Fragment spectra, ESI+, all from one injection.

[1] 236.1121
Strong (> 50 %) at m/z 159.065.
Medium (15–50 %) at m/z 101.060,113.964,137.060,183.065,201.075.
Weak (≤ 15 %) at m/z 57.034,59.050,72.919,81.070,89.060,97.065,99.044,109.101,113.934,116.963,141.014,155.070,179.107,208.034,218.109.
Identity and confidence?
Likely formula C9H14O6 ([M+NH4]+, ion C9H18NO6+). RT 452 s.
Peak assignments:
- m/z 57.034 C3H5O+
- m/z 59.050 C3H7O+
- m/z 81.070 C6H9+
- m/z 89.060 C4H9O2+
- m/z 97.065 C6H9O+
- m/z 99.044 C5H7O2+
- m/z 101.060 C5H9O2+
- m/z 109.101 C8H13+
- m/z 137.060 C8H9O2+
- m/z 155.070 C8H11O3+
- m/z 159.065 C7H11O4+
- m/z 183.065 C9H11O4+
- m/z 201.075 C9H13O5+
Chance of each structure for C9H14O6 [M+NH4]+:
- triacetin, CC(=O)OCC(COC(C)=O)OC(C)=O, p=0.23
- none of these, p=0.77

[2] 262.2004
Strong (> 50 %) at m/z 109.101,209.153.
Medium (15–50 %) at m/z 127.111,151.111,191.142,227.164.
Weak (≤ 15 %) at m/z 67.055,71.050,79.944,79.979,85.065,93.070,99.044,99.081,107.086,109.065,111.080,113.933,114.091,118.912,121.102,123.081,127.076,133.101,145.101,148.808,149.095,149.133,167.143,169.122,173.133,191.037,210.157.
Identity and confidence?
Likely formula C13H24O4 ([M+NH4]+, ion C13H28NO4+). RT 454 s.
Peak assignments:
- m/z 67.055 C5H7+
- m/z 85.065 C5H9O+
- m/z 99.044 C5H7O2+
- m/z 99.081 C6H11O+
- m/z 109.101 C8H13+
- m/z 123.081 C8H11O+
- m/z 127.111 C8H15O+
- m/z 133.101 C10H13+
- m/z 149.133 C11H17+
- m/z 151.111 C10H15O+
- m/z 167.143 C11H19O+
- m/z 169.122 C10H17O2+
- m/z 173.133 C13H17+
- m/z 191.142 C13H19O+
- m/z 209.153 C13H21O2+
- m/z 227.164 C13H23O3+
Chance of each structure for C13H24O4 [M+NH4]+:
- CC(=O)CCC(O)C1(C)CCC(C(C)(C)O)O1, p=0.11
- none of these, p=0.89

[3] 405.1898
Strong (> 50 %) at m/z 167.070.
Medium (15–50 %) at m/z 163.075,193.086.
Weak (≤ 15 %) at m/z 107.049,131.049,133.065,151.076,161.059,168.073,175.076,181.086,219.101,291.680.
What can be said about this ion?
The ion is C22H29O7+. RT 456 s.
Peak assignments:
- m/z 107.049 C7H7O+
- m/z 161.059 C10H9O2+
- m/z 163.075 C10H11O2+
- m/z 167.070 C9H11O3+
- m/z 181.086 C10H13O3+
- m/z 193.086 C11H13O3+

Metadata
Listed for the study as a whole: Bacteria, Fungi
MS platform: Q Exactive Plus
Setting: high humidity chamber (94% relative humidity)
Material: building material coupon swab
Study: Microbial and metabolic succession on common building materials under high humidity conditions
Tags: metabolomics, built environment
MassIVE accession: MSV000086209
